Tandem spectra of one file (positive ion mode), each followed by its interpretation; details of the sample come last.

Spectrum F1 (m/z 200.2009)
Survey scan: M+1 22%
50.908, 2 / 74.096, 4 = C4H12N+ / 99.968, 2 / 120.967, 2 / 124.946, 2 / 140.143, 24 = C9H18N+ (C3H8O lost) / 200.201, 100 = precursor
What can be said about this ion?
Composition C12H26NO+; not identified further. RT = 0.2 min CE 21.

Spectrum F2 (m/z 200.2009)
52.073, 3 / 55.963, 3 / 80.948, 3 / 100.076, 3 = C5H10NO+ / 102.036, 2 / 140.143, 27 = C9H18N+ (C3H8O lost) / 200.201, 100 = precursor
Best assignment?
Ion C12H26NO+, likely [M+H]+ of C12H25NO; structure open. RT = 1.4 min CE 21.

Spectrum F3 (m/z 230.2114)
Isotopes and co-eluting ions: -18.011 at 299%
66.078, 26 / 103.886, 24 / 118.063, 20 / 198.185, 100 = C12H24NO+ (CH4O lost) / 212.201, 69 = C13H26NO+ (H2O lost) / 230.212, 69 = precursor
What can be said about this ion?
Composition C13H28NO2+; not identified further. RT = 0.5 min CE 21.

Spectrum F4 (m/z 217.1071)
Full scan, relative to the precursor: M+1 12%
100.085, 5 / 130.023, 5 / 155.070, 19 = C8H11O3+ (C2H6O2 lost) / 173.081, 20 = C8H13O4+ (C2H4O lost) / 199.097, 7 = C10H15O4+ (H2O lost) / 217.106, 100 = precursor
Annotation?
Formula only (level 4): C10H16O5, [M+H]+. RT = 0.1 min CE 21.

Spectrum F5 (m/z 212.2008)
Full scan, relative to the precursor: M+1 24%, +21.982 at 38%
51.032, 6 / 129.098, 6 / 140.143, 29 = C9H18N+ (C4H8O lost) / 154.159, 6 = C10H20N+ (C3H6O lost) / 200.934, 7 / 212.201, 100 = precursor
Annotation?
Composition C13H26NO+; not identified further. RT = 0.4 min CE 21.

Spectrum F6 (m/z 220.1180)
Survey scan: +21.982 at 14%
52.922, 3 / 90.055, 30 = C3H8NO2+ / 116.034, 8 = C4H6NO3+ (*C(=O)NCCC(=O)O) / 174.112, 4 = C8H16NO3+ (CH2O2 lost) / 184.097, 14 = C9H14NO3+ (2 H2O lost) / 202.107, 17 = C9H16NO4+ (H2O lost) / 220.118, 100 = precursor
Best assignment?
Level 2: pantothenic acid | C9H17NO5 | [M+H]+ | CC(C)(CO)C(O)C(=O)NCCC(=O)O. Belongs to Organooxygen compounds. RT = 1.7 min CE 21.

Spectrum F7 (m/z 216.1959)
58.076, 26 / 58.990, 26 / 114.841, 26 / 184.170, 56 = C11H22NO+ (CH4O lost) / 198.185, 100 = C12H24NO+ (H2O lost) / 216.196, 59 = precursor
Best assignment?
Composition C12H26NO2+; not identified further. RT = 0.9 min CE 21.

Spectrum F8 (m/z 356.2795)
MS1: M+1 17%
58.065, 11 = C3H8N+ / 123.117, 4 = C9H15+ / 140.143, 1 = C9H18N+ / 203.085, 11 / 245.920, 1 / 356.279, 100 = precursor
What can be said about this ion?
Ion C20H38NO4+, likely [M+H]+ of C20H37NO4; structure open. Likely class: Fatty Acyls. RT = 1.7 min CE 21.
Chance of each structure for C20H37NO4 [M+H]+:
CCC(C)(CC(C)(C)C(=O)OC)C(=O)OC1CC(C)(C)NC(C)(C)C1: 0.04
CN1CCC(OC(=O)CCCCCCCCC(=O)O)C(C)(C)C1(C)C: 0.04
CCCCCCCC(C(=O)OC)C(=O)OC1CC(C)(C)NC(C)(C)C1: 0.03
CC1(C)CC(OC(=O)CCCCCCCCCC(=O)O)CC(C)(C)N1 (in silico): 0.03
other: 0.86

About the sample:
Organism: Homo sapiens; human cytomegalovirus
MS platform: Thermo Orbitrap Exploris 240
This injection: treatment: HCMV infection with vehicle (water); strain: primary human foreskin fibroblasts (HFF); time: 72 hours post infection; method: positive mode, reversed phase C18; material: cultured primary fibroblast cells; dna synthesis inhibtor: H20 Time
Title: Measuring PC lipids in HCMV infected fibroblasts treated with phosphonoacetic acid (PAA).
